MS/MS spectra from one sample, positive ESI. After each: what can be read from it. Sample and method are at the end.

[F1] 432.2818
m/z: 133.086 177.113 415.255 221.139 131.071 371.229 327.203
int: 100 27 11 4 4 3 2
annotation: [C6H13O3+] [C8H17O4+] [C18H39O10+ loss of NH3] [C10H21O5+] - - -
ID: C18H38O10, seen as [M+NH4]+; assigned to Nonaethylene glycol, OCCOCCOCCOCCOCCOCCOCCOCCOCCO. Class: Organooxygen compounds. (p = 0.92). It comes off at 140 s.
Candidates for C18H38O10 [M+NH4]+, with the chance of each: Nonaethylene glycol, OCCOCCOCCOCCOCCOCCOCCOCCOCCO 92%; not listed 8%

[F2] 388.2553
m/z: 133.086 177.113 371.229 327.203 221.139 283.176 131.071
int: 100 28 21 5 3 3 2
annotation: [C6H13O3+] [C8H17O4+] [C16H35O9+ loss of NH3] [C14H31O8+ loss of C2H7NO] - - -
ID: C16H34O9, seen as [M+NH4]+; assigned to Octaethylene glycol, OCCOCCOCCOCCOCCOCCOCCOCCO. Class: Organooxygen compounds. (p = 0.92). It comes off at 142 s.
Candidates for C16H34O9 [M+NH4]+, with the chance of each: Octaethylene glycol, OCCOCCOCCOCCOCCOCCOCCOCCO 92%; not listed 8%

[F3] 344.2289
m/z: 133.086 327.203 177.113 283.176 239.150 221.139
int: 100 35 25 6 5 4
annotation: [C6H13O3+] [C14H31O8+ loss of NH3] [C8H17O4+] [C12H27O7+ loss of C2H7NO] [C10H23O6+] -
ID: C14H30O8, seen as [M+NH4]+; assigned to heptaethylene glycol, OCCOCCOCCOCCOCCOCCOCCO. Class: Organooxygen compounds. (p = 0.99). It comes off at 144 s.
Candidates for C14H30O8 [M+NH4]+, with the chance of each: heptaethylene glycol, OCCOCCOCCOCCOCCOCCOCCO 99%; not listed 1%

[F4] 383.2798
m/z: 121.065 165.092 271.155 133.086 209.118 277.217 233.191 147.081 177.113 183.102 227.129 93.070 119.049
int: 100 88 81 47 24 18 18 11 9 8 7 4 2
annotation: [C8H9O+] [C10H13O2+] [C14H23O5+] - [C12H17O3+] [C18H29O2+] [C16H25O+] [C10H11O+] - [C10H15O3+] [C12H19O4+] [C7H9+] -
ID: Composition C22H39O5+; not identified further. Class: Benzene and substituted derivatives. (p = 1.00). It comes off at 373 s.

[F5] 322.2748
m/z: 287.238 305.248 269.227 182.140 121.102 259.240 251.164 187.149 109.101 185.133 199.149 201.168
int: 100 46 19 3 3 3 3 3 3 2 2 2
annotation: [C20H31O+ loss of H2O + NH3] [C20H33O2+ loss of NH3] [C20H29+ loss of 2 H2O + NH3] - - - - - - - - -
ID: Likely formula C20H32O2 ([M+NH4]+, ion C20H36NO2+). (p = 0.97). It comes off at 404 s.

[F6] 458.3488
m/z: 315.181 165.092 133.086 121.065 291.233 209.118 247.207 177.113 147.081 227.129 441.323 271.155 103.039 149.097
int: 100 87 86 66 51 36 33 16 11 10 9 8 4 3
annotation: [C16H27O6+] [C10H13O2+] - [C8H9O+] - [C12H17O3+] [C17H27O+] - [C10H11O+] [C12H19O4+] [C25H45O6+ loss of NH3] [C14H23O5+] [C4H7O3+] -
ID: Likely formula C25H44O6 ([M+NH4]+, ion C25H48NO6+). Class: Benzene and substituted derivatives. (p = 1.00). It comes off at 411 s.
Candidates for C25H44O6 [M+NH4]+, with the chance of each: CCCCCCC(C)(C)c1ccc(OCCOCCOCCOCCOCCO)cc1 43%; CCCCCCCCCc1ccc(OCCOCCOCCOCCOCCO)cc1 11%; CCCCCC(C)(CC)c1ccc(OCCOCCOCCOCCOCCO)cc1 4%; CCC(C)CCC(CC)c1ccc(OCCOCCOCCOCCOCCO)cc1 4%; not listed 38%

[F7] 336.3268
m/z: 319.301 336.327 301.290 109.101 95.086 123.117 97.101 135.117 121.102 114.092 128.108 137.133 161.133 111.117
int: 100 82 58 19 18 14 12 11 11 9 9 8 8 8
annotation: [C22H39O+ loss of NH3] [C22H42NO+ precursor] [C22H37+ loss of H2O + NH3] [C8H13+] [C7H11+] [C9H15+] [C7H13+] [C10H15+] [C9H13+] [C6H12NO+] [C7H14NO+] [C10H17+] [C12H17+] [C8H15+]
ID: Composition C22H42NO+; not identified further. (p = 0.99). It comes off at 458 s.

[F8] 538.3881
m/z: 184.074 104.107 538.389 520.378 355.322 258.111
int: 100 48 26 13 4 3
annotation: [C5H15NO4P+] [C5H14NO+] [C27H57NO7P+ precursor] [C27H55NO6P+ loss of H2O] - -
ID: [M+H]+ of LPC 19:0, C27H56NO7P (rule-based lipid annotation). It comes off at 601 s.

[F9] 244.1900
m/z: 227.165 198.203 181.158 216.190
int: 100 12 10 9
annotation: [C13H23O3+ loss of NH3] - - -
ID: Composition C13H26NO3+; not identified further. (p = 0.99). It comes off at 612 s.

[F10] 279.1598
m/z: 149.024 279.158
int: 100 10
annotation: [C8H5O3+] [C16H23O4+ precursor]
ID: Likely formula C16H22O4 ([M+H]+, ion C16H23O4+). Class: Benzene and substituted derivatives. (p = 0.91). It comes off at 637 s.
Candidates for C16H22O4 [M+H]+, with the chance of each: Diisobutyl phthalate, CC(C)COC(=O)c1ccccc1C(=O)OCC(C)C 21%; Dibutyl phthalate, CCCCOC(=O)c1ccccc1C(=O)OCCCC 7%; Octyl hydrogen phthalate, CCCCCCCCOC(=O)c1ccccc1C(=O)O 6%; not listed 66%

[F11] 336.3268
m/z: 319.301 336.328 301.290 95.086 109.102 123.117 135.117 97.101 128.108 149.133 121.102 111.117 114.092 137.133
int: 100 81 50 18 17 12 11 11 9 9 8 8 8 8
annotation: [C22H39O+ loss of NH3] [C22H42NO+ precursor] [C22H37+ loss of H2O + NH3] [C7H11+] [C8H13+] [C9H15+] [C10H15+] [C7H13+] [C7H14NO+] [C11H17+] [C9H13+] [C8H15+] [C6H12NO+] [C10H17+]
ID: Composition C22H42NO+; not identified further. (p = 0.99). It comes off at 711 s.

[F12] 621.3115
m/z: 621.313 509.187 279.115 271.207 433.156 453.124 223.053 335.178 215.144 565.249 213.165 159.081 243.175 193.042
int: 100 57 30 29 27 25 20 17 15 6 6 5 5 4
annotation: [C33H51O7P2+ precursor] [C25H35O7P2+] [C15H20O3P+] [C19H27O+] [C19H31O7P2+] [C21H27O7P2+] [C11H12O3P+] [C19H28O3P+] [C15H19O+] [C29H43O7P2+ loss of C4H8] [C16H21+] [C11H11O+] [C17H23O+] -
ID: Likely formula C33H50O7P2 ([M+H]+, ion C33H51O7P2+). Class: Benzene and substituted derivatives. (p = 0.96). It comes off at 721 s.
Candidates for C33H50O7P2 [M+H]+, with the chance of each: CC(C)(C)c1ccc(OP2OCC3(CO2)COP(=O)(Oc2ccc(C(C)(C)C)cc2C(C)(C)C)OC3)c(C(C)(C)C)c1 30%; CC(C)(C)c1ccc(OP2(=O)OCC3(CO2)COP(=O)(c2ccc(C(C)(C)C)cc2C(C)(C)C)OC3)c(C(C)(C)C)c1 (in silico) 4%; not listed 66%

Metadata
Mass spectrometer: LTQ Velos ETD
This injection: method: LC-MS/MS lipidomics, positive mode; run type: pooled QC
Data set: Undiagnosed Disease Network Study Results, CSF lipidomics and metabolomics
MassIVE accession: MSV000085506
